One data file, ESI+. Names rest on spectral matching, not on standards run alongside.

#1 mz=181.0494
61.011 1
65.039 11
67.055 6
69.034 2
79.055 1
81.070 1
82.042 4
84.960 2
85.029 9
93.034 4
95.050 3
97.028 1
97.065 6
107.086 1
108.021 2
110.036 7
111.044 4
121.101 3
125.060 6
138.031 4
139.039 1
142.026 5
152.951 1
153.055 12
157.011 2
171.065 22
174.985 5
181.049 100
Syringic acid, C9H10O5, [M+H-H2O]+, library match (level 2). SMILES COc1cc(C(=O)O)cc(OC)c1O. It comes off at 2.4 min.
Fragment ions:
- 181.049 C9H9O4+ (precursor)
- 153.055 C8H9O3+ (CO lost)
- 142.026 C6H6O4+•
- 138.031 C7H6O3+•
- 125.060 C7H9O2+ (C2O2 lost)
- 111.044 C6H7O2+ (C3H2O2 lost)
- 110.036 C6H6O2+•
- 97.065 C6H9O+ (C3O3 lost)
- 95.050 C6H7O+ (C3H2O3 lost)
- 93.034 C6H5O+ (C3H4O3 lost)
- 85.029 C4H5O2+ (C5H4O2 lost)
- 79.055 C6H7+ (C3H2O4 lost)
- 69.034 C4H5O+ (C5H4O3 lost)
- 67.055 C5H7+ (C4H2O4 lost)
- 65.039 C5H5+ (C4H4O4 lost)

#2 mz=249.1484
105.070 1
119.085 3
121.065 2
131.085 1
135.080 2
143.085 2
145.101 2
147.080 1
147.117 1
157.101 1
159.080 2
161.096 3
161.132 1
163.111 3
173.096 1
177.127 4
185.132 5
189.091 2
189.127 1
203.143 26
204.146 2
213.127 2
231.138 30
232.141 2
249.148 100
Level 3: C15H20O3 | [M+H]+ | Terrecyclic Acid or isomer | C=C1C(=O)CC2C3CCC(C(=O)O)C12CC3(C)C Alternative with the same formula: Pterosin A (Cc1cc2c(c(C)c1CCO)C(=O)C(C)(CO)C2). Compound class: Prenol lipids. It comes off at 2.6 min.
Fragment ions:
- 249.148 C15H21O3+ (precursor)
- 231.138 C15H19O2+ (H2O lost)
- 213.127 C15H17O+ (2 H2O lost)
- 203.143 C14H19O+ (CH2O2 lost)
- 189.127 C13H17O+ (C2H4O2 lost)
- 185.132 C14H17+ (CH2O2 + H2O lost)
- 177.127 C12H17O+ (C3H4O2 lost)
- 173.096 C12H13O+ (C3H8O2 lost)
- 161.132 C12H17+ (C3H4O3 lost)
- 161.096 C11H13O+ (C4H8O2 lost)
- 157.101 C12H13+ (C3H8O3 lost)
- 147.080 C10H11O+ (C5H10O2 lost)
- 145.101 C11H13+ (C4H8O3 lost)
- 143.085 C11H11+ (C4H10O3 lost)
- 131.085 C10H11+ (C5H10O3 lost)
- 119.085 C9H11+ (C6H10O3 lost)
- 105.070 C8H9+ (C7H12O3 lost)

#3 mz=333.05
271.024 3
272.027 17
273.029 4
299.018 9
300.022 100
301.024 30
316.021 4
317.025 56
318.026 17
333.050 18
No confident match or formula. It comes off at 2.9 min.

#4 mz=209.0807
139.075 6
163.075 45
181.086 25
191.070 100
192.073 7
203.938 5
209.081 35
[M+H]+, C11H12O4, O=C(C=CC)c1c(OC)cc(=O)oc1C, Pyrenocine A [level 2]. Class: Organooxygen compounds. It comes off at 3.8 min.
Fragment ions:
- 209.081 C11H13O4+ (precursor)
- 191.070 C11H11O3+ (H2O lost)
- 181.086 C10H13O3+ (CO lost)
- 163.075 C10H11O2+ (CH2O2 lost)
- 139.075 C8H11O2+ (C3H2O2 lost)

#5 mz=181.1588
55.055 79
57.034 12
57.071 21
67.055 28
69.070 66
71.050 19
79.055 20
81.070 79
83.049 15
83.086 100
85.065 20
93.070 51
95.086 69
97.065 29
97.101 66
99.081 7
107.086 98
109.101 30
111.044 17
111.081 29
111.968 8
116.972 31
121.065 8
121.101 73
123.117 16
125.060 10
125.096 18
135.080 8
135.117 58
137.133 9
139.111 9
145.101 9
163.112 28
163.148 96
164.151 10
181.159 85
[M+H-2H2O]+, C12H24O3, C(CCCCCCCCO)CCC(=O)O, 12-Hydroxy lauric acid [level 2] Branching and double-bond position are not determined by this spectrum. It comes off at 3.9 min.
Fragment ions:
- 181.159 C12H21O+ (precursor)
- 163.148 C12H19+ (H2O lost)
- 139.111 C9H15O+ (C3H6 lost)
- 137.133 C10H17+ (C2H4O lost)
- 125.096 C8H13O+ (C4H8 lost)
- 111.081 C7H11O+ (C5H10 lost)
- 109.101 C8H13+ (C4H8O lost)
- 107.086 C8H11+ (C4H10O lost)
- 99.081 C6H11O+ (C6H10 lost)
- 97.101 C7H13+ (C5H8O lost)
- 97.065 C6H9O+ (C6H12 lost)
- 95.086 C7H11+ (C5H10O lost)
- 93.070 C7H9+ (C5H12O lost)
- 85.065 C5H9O+ (C7H12 lost)
- 83.086 C6H11+ (C6H10O lost)
- 83.049 C5H7O+ (C7H14 lost)
- 81.070 C6H9+ (C6H12O lost)
- 79.055 C6H7+ (C6H14O lost)
- 71.050 C4H7O+ (C8H14 lost)
- 69.070 C5H9+ (C7H12O lost)
- 67.055 C5H7+ (C7H14O lost)
- 57.071 C4H9+ (C8H12O lost)
- 57.034 C3H5O+ (C9H16 lost)
- 55.055 C4H7+ (C8H14O lost)

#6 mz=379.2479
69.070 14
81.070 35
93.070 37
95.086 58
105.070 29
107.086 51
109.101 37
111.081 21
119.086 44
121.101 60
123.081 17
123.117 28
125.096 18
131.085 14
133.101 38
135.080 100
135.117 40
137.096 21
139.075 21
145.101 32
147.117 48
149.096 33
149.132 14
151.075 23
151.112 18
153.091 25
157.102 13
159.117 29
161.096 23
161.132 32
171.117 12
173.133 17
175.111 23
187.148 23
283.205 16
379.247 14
[M+H]+ of C22H34O5. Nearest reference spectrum 5-[5-(acetyloxymethyl)-1,2,4a-trimethyl-7-oxo-3,4,8,8a-tetrahydro-2H-naphthalen-1-yl]-3-methylpentanoic acid, CC(=O)OCC1=CC(=O)CC2C1(C)CCC(C)C2(C)CCC(C)CC(=O)O; the fit is partial, so an isomer is as likely. (Lipids and lipid-like molecules / Prenol lipids). It comes off at 4.5 min.
Fragment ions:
- 379.247 C22H35O5+ (precursor)
- 187.148 C14H19+ (C8H16O5 lost)
- 175.111 C12H15O+
- 173.133 C13H17+
- 171.117 C13H15+
- 161.132 C12H17+
- 161.096 C11H13O+
- 159.117 C12H15+
- 157.102 C12H13+
- 149.132 C11H17+
- 149.096 C10H13O+
- 145.101 C11H13+
- 135.080 C9H11O+
- 131.085 C10H11+
- 123.081 C8H11O+
- 119.086 C9H11+
- 109.101 C8H13+
- 107.086 C8H11+
- 105.070 C8H9+
- 95.086 C7H11+
- 93.070 C7H9+
- 81.070 C6H9+
- 69.070 C5H9+

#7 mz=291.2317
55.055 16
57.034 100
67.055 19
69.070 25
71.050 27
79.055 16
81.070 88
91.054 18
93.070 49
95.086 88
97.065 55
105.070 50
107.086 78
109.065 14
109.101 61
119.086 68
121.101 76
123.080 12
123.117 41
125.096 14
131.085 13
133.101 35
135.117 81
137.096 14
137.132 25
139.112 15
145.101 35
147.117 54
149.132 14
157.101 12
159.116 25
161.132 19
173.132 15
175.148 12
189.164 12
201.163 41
C19H31O2+ fits the precursor and fragments; [M+H]+ of C19H30O2. Structure not assigned. It comes off at 4.7 min.
Fragment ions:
- 201.163 C15H21+ (C4H10O2 lost)
- 189.164 C14H21+ (C5H10O2 lost)
- 175.148 C13H19+ (C6H12O2 lost)
- 173.132 C13H17+ (C6H14O2 lost)
- 161.132 C12H17+ (C7H14O2 lost)
- 159.116 C12H15+ (C7H16O2 lost)
- 157.101 C12H13+ (C7H18O2 lost)
- 149.132 C11H17+ (C8H14O2 lost)
- 145.101 C11H13+ (C8H18O2 lost)
- 139.112 C9H15O+ (C10H16O lost)
- 137.132 C10H17+ (C9H14O2 lost)
- 137.096 C9H13O+ (C10H18O lost)
- 131.085 C10H11+ (C9H20O2 lost)
- 125.096 C8H13O+ (C11H18O lost)
- 123.080 C8H11O+ (C11H20O lost)
- 119.086 C9H11+ (C10H20O2 lost)
- 109.101 C8H13+ (C11H18O2 lost)
- 109.065 C7H9O+ (C12H22O lost)
- 107.086 C8H11+ (C11H20O2 lost)
- 105.070 C8H9+ (C11H22O2 lost)
- 97.065 C6H9O+ (C13H22O lost)
- 95.086 C7H11+ (C12H20O2 lost)
- 93.070 C7H9+ (C12H22O2 lost)
- 91.054 C7H7+
- 81.070 C6H9+
- 79.055 C6H7+
- 71.050 C4H7O+
- 69.070 C5H9+
- 67.055 C5H7+
- 57.034 C3H5O+
- 55.055 C4H7+

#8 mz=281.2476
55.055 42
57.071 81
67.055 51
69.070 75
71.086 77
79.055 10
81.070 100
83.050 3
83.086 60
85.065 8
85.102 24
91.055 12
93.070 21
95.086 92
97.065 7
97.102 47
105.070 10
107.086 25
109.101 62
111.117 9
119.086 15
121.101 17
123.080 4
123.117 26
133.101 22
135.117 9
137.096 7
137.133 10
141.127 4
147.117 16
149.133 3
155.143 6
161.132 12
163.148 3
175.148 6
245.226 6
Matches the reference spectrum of 9,10-Dihydroxystearic acid. Formula C18H36O4, ion [M+H-2H2O]+, structure C(CCC)CCCCC(O)C(O)CCCCCCCC(=O)O. Shorthand FA 18:0;O2. Chain, branch and double-bond positions are not determined. Class: Lipids and lipid-like molecules > Fatty Acyls. It comes off at 5.4 min.
Fragment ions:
- 245.226 C18H29+ (2 H2O lost)
- 163.148 C12H19+ (C6H14O2 lost)
- 119.086 C9H11+ (C9H22O2 lost)
- 109.101 C8H13+ (C10H20O2 lost)
- 105.070 C8H9+ (C10H24O2 lost)
- 97.102 C7H13+ (C11H20O2 lost)
- 95.086 C7H11+ (C11H22O2 lost)
- 93.070 C7H9+ (C11H24O2 lost)
- 91.055 C7H7+ (C11H26O2 lost)
- 85.102 C6H13+ (C12H20O2 lost)
- 83.086 C6H11+ (C12H22O2 lost)
- 81.070 C6H9+
- 71.086 C5H11+
- 69.070 C5H9+
- 67.055 C5H7+
- 57.071 C4H9+
- 55.055 C4H7+

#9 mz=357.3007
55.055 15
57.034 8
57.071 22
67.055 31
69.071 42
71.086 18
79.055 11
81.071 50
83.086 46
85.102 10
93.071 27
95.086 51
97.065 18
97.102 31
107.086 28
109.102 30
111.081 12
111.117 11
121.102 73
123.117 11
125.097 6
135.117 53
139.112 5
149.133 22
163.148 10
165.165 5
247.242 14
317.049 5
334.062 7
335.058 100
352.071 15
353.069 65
Formula C21H40O4 ([M+H]+), rings plus double bonds: 2. No structure assigned. It comes off at 6.1 min.
Fragment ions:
- 247.242 C18H31+ (C3H10O4 lost)
- 165.165 C12H21+ (C9H20O4 lost)
- 163.148 C12H19+ (C9H22O4 lost)
- 149.133 C11H17+
- 139.112 C9H15O+
- 125.097 C8H13O+
- 111.117 C8H15+
- 111.081 C7H11O+
- 109.102 C8H13+
- 107.086 C8H11+
- 97.102 C7H13+
- 97.065 C6H9O+
- 95.086 C7H11+
- 93.071 C7H9+
- 85.102 C6H13+
- 83.086 C6H11+
- 81.071 C6H9+
- 79.055 C6H7+
- 71.086 C5H11+
- 69.071 C5H9+
- 67.055 C5H7+
- 57.071 C4H9+
- 57.034 C3H5O+
- 55.055 C4H7+

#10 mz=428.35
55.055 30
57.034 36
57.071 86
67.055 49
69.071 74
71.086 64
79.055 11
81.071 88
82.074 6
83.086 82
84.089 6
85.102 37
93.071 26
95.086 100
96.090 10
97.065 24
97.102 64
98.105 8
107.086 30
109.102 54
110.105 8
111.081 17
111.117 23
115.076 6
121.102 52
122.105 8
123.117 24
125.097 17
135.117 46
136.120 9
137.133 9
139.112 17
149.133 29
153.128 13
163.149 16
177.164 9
C28H45NO2, [M+H]+: FA 20:2 amide of tyramine or an isomer (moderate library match). Class: N-acyl amide. It comes off at 7.0 min.
Fragment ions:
- 163.149 C12H19+
- 149.133 C11H17+
- 137.133 C10H17+
- 111.117 C8H15+
- 109.102 C8H13+
- 107.086 C8H11+
- 97.102 C7H13+
- 95.086 C7H11+
- 93.071 C7H9+
- 85.102 C6H13+
- 83.086 C6H11+
- 81.071 C6H9+
- 71.086 C5H11+
- 69.071 C5H9+
- 67.055 C5H7+
- 57.071 C4H9+
- 55.055 C4H7+

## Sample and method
Organism or sample type: Euphorbiaceae
Acquired on: Q-Exactive Plus
Preparation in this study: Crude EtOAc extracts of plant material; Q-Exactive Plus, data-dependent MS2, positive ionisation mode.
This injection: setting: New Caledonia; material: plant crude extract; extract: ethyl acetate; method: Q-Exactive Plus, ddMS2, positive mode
Project: New Caledonian Euphorbiaceae part1
